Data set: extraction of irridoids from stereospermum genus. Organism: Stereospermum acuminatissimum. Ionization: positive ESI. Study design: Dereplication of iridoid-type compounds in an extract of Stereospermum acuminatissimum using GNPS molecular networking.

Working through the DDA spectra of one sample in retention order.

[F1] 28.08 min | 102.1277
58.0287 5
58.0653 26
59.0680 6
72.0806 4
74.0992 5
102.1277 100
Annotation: C6H16N+; most likely C6H15N as [M+H]+. No structure assigned. Estimated probability 0.94.
Peaks: 102.1277 C6H16N+ (precursor) | 72.0806 C4H10N+ | 58.0653 C3H8N+
Structure candidates for C6H15N [M+H]+, most likely first: hexylamine, CCCCCCN 0.32 | Triethylamine, CCN(CC)CC 0.17 | other 0.51

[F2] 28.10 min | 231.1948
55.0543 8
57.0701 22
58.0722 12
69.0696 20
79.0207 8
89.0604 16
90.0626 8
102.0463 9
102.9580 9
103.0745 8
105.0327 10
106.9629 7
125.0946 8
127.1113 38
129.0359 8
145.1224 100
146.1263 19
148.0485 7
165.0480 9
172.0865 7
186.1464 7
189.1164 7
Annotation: The ion is C13H27O3+. Likely class: Fatty Acyls. Estimated probability 0.92.
Peaks: 145.1224 C8H17O2+ | 127.1113 C8H15O+ | 103.0745 C5H11O2+ | 69.0696 C5H9+ | 57.0701 C4H9+ | 55.0543 C4H7+
Structure candidates for C13H26O3 [M+H]+, most likely first: 5-hydroxypentyl octanoate, CCCCCCCC(=O)OCCCCCO 0.29 | [(2R,4S)-4-hydroxypentan-2-yl] octanoate, CCCCCCCC(=O)OC(C)CC(C)O 0.07 | 2-propoxyethyl octanoate, CCCCCCCC(=O)OCCOCCC 0.04 | other 0.60

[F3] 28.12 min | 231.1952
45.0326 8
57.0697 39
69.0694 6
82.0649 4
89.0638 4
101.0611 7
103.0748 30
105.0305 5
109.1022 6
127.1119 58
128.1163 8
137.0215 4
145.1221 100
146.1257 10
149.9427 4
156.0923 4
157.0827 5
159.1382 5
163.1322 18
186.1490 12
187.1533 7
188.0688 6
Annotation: C13H27O3+; most likely C13H26O3 as [M+H]+. No structure assigned. Estimated probability 0.97.
Peaks: 163.1322 C8H19O3+ | 159.1382 C9H19O2+ | 145.1221 C8H17O2+ | 127.1119 C8H15O+ | 109.1022 C8H13+ | 103.0748 C5H11O2+ | 69.0694 C5H9+ | 57.0697 C4H9+ | 45.0326 C2H5O+

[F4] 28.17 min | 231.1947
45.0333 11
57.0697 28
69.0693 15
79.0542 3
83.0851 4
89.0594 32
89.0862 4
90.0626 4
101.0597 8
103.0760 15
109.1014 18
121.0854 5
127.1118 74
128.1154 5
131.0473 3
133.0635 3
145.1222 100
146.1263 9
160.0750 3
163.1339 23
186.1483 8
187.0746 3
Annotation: C13H27O3+; most likely C13H26O3 as [M+H]+. No structure assigned. Estimated probability 0.97.
Peaks: 163.1339 C8H19O3+ | 145.1222 C8H17O2+ | 127.1118 C8H15O+ | 121.0854 C5H13O3+ | 109.1014 C8H13+ | 103.0760 C5H11O2+ | 101.0597 C5H9O2+ | 83.0851 C6H11+ | 69.0693 C5H9+ | 57.0697 C4H9+ | 45.0333 C2H5O+

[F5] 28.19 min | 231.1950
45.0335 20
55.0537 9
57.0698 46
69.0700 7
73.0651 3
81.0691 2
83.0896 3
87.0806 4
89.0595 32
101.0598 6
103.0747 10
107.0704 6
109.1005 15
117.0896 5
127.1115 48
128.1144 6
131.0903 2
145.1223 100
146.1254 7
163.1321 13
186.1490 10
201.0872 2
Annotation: C13H27O3+; most likely C13H26O3 as [M+H]+. No structure assigned. Likely class: Fatty Acyls. Estimated probability 0.98.
Peaks: 163.1321 C8H19O3+ | 145.1223 C8H17O2+ | 127.1115 C8H15O+ | 109.1005 C8H13+ | 107.0704 C4H11O3+ | 103.0747 C5H11O2+ | 101.0598 C5H9O2+ | 87.0806 C5H11O+ | 69.0700 C5H9+ | 57.0698 C4H9+ | 55.0537 C4H7+ | 45.0335 C2H5O+

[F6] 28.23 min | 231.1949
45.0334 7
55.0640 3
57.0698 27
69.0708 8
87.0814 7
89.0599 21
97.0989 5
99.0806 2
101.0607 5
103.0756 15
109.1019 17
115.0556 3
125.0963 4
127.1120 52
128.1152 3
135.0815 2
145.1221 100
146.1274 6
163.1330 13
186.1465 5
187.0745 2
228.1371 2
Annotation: C13H27O3+; most likely C13H26O3 as [M+H]+. No structure assigned. Estimated probability 0.98.
Peaks: 163.1330 C8H19O3+ | 145.1221 C8H17O2+ | 127.1120 C8H15O+ | 109.1019 C8H13+ | 103.0756 C5H11O2+ | 87.0814 C5H11O+ | 69.0708 C5H9+ | 57.0698 C4H9+ | 45.0334 C2H5O+

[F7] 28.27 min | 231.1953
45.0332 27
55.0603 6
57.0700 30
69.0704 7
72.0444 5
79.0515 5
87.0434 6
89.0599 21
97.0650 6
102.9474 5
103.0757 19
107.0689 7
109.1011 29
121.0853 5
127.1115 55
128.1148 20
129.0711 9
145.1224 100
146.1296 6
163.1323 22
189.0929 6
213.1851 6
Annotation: C13H27O3+; most likely C13H26O3 as [M+H]+. No structure assigned. Likely class: Fatty Acyls. Estimated probability 0.96.
Peaks: 213.1851 C13H25O2+ | 163.1323 C8H19O3+ | 145.1224 C8H17O2+ | 127.1115 C8H15O+ | 121.0853 C5H13O3+ | 109.1011 C8H13+ | 103.0757 C5H11O2+ | 97.0650 C6H9O+ | 87.0434 C4H7O2+ | 69.0704 C5H9+ | 57.0700 C4H9+ | 45.0332 C2H5O+

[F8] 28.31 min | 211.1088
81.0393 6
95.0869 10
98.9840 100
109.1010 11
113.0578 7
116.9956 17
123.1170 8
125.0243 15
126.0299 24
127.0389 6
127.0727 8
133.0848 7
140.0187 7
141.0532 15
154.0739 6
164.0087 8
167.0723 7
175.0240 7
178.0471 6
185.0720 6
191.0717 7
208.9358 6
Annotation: The ion is C8H20O4P+. Estimated probability 0.94.
Peaks: 109.1010 C8H13+ | 98.9840 H4O4P+
Structure candidates for C8H19O4P [M+H]+, most likely first: Di-n-butyl phosphate, CCCCOP(=O)(O)OCCCC 0.09 | Octyl dihydrogen phosphate, CCCCCCCCOP(=O)(O)O 0.06 | other 0.85

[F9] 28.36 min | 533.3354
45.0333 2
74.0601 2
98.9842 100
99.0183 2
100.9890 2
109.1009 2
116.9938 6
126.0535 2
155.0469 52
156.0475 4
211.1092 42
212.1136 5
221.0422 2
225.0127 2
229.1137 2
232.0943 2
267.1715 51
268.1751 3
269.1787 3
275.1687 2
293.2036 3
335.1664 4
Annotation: The ion is C24H55O8P2+. Estimated probability 0.99.
Peaks: 267.1715 C12H28O4P+ | 211.1092 C8H20O4P+ | 155.0469 C4H12O4P+ | 98.9842 H4O4P+

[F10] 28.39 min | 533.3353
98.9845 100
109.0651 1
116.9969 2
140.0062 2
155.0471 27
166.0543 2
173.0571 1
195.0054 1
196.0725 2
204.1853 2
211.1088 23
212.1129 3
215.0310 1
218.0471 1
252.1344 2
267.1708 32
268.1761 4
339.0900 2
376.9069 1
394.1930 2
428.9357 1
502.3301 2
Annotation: The ion is C24H55O8P2+. Estimated probability 0.99.
Peaks: 211.1088 C8H20O4P+ | 155.0471 C4H12O4P+ | 98.9845 H4O4P+
Structure candidates for C12H27O4P [2M+H]+, most likely first: Tributyl phosphate, CCCCOP(=O)(OCCCC)OCCCC 0.30 | Triisobutyl phosphate, CC(C)COP(=O)(OCC(C)C)OCC(C)C 0.09 | other 0.61

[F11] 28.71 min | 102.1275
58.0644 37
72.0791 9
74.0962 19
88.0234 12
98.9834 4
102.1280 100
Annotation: C6H16N+; most likely C6H15N as [M+H]+. No structure assigned. Estimated probability 0.98.
Peaks: 102.1280 C6H16N+ (precursor) | 74.0962 C4H12N+ | 58.0644 C3H8N+
Structure candidates for C6H15N [M+H]+, most likely first: hexylamine, CCCCCCN 0.30 | Triethylamine, CCN(CC)CC 0.28 | methanidyl(pentan-2-yl)azanium, [CH2-][NH2+]C(C)CCC 0.06 | other 0.36

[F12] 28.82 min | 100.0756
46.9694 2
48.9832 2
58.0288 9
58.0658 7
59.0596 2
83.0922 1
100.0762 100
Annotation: The ion is C5H10NO+. Estimated probability 0.90.
Peaks: 100.0762 C5H10NO+ (precursor) | 58.0658 C3H8N+ | 58.0288 C2H4NO+
Structure candidates for C5H9NO [M+H]+, most likely first: 1-propylaziridin-2-one, CCCN1CC1=O 0.10 | 5-methyl-2-methylidene-1,3-oxazolidine, C=C1NCC(C)O1 0.03 | other 0.87

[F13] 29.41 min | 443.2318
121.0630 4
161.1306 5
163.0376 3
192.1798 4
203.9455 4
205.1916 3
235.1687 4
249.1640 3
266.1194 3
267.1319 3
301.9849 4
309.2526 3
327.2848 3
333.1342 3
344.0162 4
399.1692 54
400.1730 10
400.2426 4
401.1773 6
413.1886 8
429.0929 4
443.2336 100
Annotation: The ion is C28H31N2O3+. Estimated probability 1.00.
Peaks: 443.2336 C28H31N2O3+ (precursor) | 399.1692 C25H23N2O3+ | 249.1640 C19H21+ | 235.1687 C15H23O2+

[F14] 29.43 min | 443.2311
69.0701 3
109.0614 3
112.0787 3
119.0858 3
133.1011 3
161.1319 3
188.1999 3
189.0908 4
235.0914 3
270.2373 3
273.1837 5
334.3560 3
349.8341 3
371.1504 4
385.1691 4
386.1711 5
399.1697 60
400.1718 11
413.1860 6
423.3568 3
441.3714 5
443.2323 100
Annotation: The ion is C28H31N2O3+. Likely class: Benzopyrans. Estimated probability 1.00.
Peaks: 443.2323 C28H31N2O3+ (precursor) | 413.1860 C26H25N2O3+ | 399.1697 C25H23N2O3+ | 189.0908 C12H13O2+ | 161.1319 C12H17+ | 133.1011 C10H13+ | 119.0858 C9H11+ | 109.0614 C2H9N2O3+ | 69.0701 C5H9+

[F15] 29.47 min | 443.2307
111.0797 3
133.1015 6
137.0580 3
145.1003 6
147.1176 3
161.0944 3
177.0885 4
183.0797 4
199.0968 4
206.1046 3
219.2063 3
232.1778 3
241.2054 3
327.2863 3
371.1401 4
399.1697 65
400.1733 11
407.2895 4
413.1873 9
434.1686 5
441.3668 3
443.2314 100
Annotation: The ion is C28H31N2O3+. Likely class: Benzopyrans. Estimated probability 0.98.
Peaks: 443.2314 C28H31N2O3+ (precursor) | 413.1873 C26H25N2O3+ | 399.1697 C25H23N2O3+ | 371.1401 C23H19N2O3+ | 183.0797 C13H11O+ | 147.1176 C11H15+ | 145.1003 C11H13+ | 133.1015 C10H13+ | 111.0797 C7H11O+

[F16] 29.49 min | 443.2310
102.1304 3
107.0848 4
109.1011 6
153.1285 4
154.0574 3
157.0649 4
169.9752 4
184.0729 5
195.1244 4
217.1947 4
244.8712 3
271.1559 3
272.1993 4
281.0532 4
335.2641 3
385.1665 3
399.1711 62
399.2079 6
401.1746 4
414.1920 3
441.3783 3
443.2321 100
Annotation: The ion is C28H31N2O3+. Likely class: Benzopyrans. Estimated probability 1.00.
Peaks: 443.2321 C28H31N2O3+ (precursor) | 399.2079 C26H27N2O2+ | 399.1711 C25H23N2O3+ | 217.1947 C16H25+ | 157.0649 C11H9O+ | 109.1011 C8H13+ | 107.0848 C8H11+

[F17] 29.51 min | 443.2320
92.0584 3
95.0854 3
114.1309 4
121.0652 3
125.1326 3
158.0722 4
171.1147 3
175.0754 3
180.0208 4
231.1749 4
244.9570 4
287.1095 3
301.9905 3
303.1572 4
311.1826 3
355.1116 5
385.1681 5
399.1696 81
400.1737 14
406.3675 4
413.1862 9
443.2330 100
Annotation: The ion is C28H31N2O3+. Likely class: Benzopyrans. Estimated probability 1.00.
Peaks: 443.2330 C28H31N2O3+ (precursor) | 413.1862 C26H25N2O3+ | 399.1696 C25H23N2O3+ | 231.1749 C16H23O+ | 125.1326 C9H17+ | 95.0854 C7H11+

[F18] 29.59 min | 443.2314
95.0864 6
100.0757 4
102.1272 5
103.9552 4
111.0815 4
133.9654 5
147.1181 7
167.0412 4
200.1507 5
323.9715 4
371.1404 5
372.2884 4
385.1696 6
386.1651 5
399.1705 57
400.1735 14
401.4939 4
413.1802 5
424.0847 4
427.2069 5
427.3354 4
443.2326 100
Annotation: The ion is C28H31N2O3+. Estimated probability 1.00.
Peaks: 443.2326 C28H31N2O3+ (precursor) | 399.1705 C25H23N2O3+ | 371.1404 C23H19N2O3+ | 102.1272 C6H16N+ | 100.0757 C5H10NO+ | 95.0864 C7H11+

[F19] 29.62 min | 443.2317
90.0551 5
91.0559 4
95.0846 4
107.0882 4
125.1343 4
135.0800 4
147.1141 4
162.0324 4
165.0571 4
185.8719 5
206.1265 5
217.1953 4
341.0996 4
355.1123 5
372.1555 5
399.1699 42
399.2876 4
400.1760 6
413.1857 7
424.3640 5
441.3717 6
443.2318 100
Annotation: The ion is C28H31N2O3+. Estimated probability 0.99.
Peaks: 443.2318 C28H31N2O3+ (precursor) | 413.1857 C26H25N2O3+ | 399.1699 C25H23N2O3+ | 217.1953 C16H25+ | 165.0571 C12H7N+• | 135.0800 C9H11O+ | 95.0846 C7H11+ | 90.0551 C3H8NO2+

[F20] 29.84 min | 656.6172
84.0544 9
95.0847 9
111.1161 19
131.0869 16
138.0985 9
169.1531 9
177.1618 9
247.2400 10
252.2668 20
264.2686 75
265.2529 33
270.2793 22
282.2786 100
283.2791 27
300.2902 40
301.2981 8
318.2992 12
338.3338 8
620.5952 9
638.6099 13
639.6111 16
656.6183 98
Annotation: C40H82NO5+; most likely C40H81NO5 as [M+H]+. No structure assigned. Estimated probability 0.93.
Peaks: 656.6183 C40H82NO5+ (precursor) | 638.6099 C40H80NO4+ | 318.2992 C18H40NO3+ | 300.2902 C18H38NO2+ | 282.2786 C18H36NO+ | 270.2793 C17H36NO+ | 265.2529 C18H33O+ | 264.2686 C18H34N+ | 111.1161 C8H15+ | 95.0847 C7H11+

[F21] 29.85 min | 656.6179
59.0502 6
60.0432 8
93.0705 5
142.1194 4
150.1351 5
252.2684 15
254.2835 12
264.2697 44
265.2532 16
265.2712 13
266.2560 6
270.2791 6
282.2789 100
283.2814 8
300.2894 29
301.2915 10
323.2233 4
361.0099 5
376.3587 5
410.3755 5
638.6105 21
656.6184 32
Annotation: C40H82NO5+; most likely C40H81NO5 as [M+H]+. No structure assigned. Estimated probability 0.95.
Peaks: 656.6184 C40H82NO5+ (precursor) | 638.6105 C40H80NO4+ | 300.2894 C18H38NO2+ | 282.2789 C18H36NO+ | 270.2791 C17H36NO+ | 265.2532 C18H33O+ | 254.2835 C17H36N+ | 252.2684 C17H34N+ | 93.0705 C7H9+

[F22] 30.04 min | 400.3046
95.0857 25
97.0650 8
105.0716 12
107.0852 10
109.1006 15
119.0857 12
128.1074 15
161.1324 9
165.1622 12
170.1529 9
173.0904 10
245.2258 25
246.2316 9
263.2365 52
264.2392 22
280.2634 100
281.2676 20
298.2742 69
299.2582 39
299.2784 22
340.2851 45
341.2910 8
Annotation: C22H42NO5+; most likely C22H41NO5 as [M+H]+. No structure assigned. Estimated probability 0.93.
Peaks: 340.2851 C20H38NO3+ | 299.2582 C18H35O3+ | 298.2742 C18H36NO2+ | 280.2634 C18H34NO+ | 263.2365 C18H31O+ | 161.1324 C12H17+ | 128.1074 C7H14NO+ | 119.0857 C9H11+ | 109.1006 C8H13+ | 107.0852 C8H11+ | 97.0650 C6H9O+ | 95.0857 C7H11+

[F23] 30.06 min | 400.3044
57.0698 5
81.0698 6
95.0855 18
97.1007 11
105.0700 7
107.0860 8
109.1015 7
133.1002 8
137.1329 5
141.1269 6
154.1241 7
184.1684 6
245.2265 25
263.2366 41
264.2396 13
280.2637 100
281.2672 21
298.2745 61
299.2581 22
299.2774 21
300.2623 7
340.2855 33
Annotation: C22H42NO5+; most likely C22H41NO5 as [M+H]+. No structure assigned. Estimated probability 0.94.
Peaks: 340.2855 C20H38NO3+ | 299.2581 C18H35O3+ | 298.2745 C18H36NO2+ | 280.2637 C18H34NO+ | 263.2366 C18H31O+ | 141.1269 C9H17O+ | 137.1329 C10H17+ | 133.1002 C10H13+ | 109.1015 C8H13+ | 107.0860 C8H11+ | 105.0700 C8H9+ | 97.1007 C7H13+ | 95.0855 C7H11+ | 81.0698 C6H9+ | 57.0698 C4H9+

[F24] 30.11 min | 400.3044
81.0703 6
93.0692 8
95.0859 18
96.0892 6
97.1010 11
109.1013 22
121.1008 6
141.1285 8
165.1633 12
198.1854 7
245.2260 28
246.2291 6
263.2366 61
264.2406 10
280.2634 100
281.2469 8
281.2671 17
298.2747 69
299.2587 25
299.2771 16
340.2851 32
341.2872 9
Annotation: C22H42NO5+; most likely C22H41NO5 as [M+H]+. No structure assigned. Estimated probability 0.94.
Peaks: 340.2851 C20H38NO3+ | 299.2587 C18H35O3+ | 298.2747 C18H36NO2+ | 281.2469 C18H33O2+ | 280.2634 C18H34NO+ | 263.2366 C18H31O+ | 198.1854 C12H24NO+ | 165.1633 C12H21+ | 121.1008 C9H13+ | 109.1013 C8H13+ | 97.1010 C7H13+ | 95.0859 C7H11+ | 93.0692 C7H9+ | 81.0703 C6H9+

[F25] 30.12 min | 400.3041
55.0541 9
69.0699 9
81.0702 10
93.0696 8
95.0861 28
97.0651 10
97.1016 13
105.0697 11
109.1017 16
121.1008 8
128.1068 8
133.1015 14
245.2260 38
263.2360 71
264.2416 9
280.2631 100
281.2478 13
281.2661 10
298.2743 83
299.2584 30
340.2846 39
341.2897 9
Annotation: C22H42NO5+; most likely C22H41NO5 as [M+H]+. No structure assigned. Estimated probability 0.95.
Peaks: 340.2846 C20H38NO3+ | 299.2584 C18H35O3+ | 298.2743 C18H36NO2+ | 281.2478 C18H33O2+ | 280.2631 C18H34NO+ | 263.2360 C18H31O+ | 133.1015 C10H13+ | 128.1068 C7H14NO+ | 121.1008 C9H13+ | 109.1017 C8H13+ | 105.0697 C8H9+ | 97.1016 C7H13+ | 97.0651 C6H9O+ | 95.0861 C7H11+ | 93.0696 C7H9+ | 81.0702 C6H9+ | 69.0699 C5H9+ | 55.0541 C4H7+
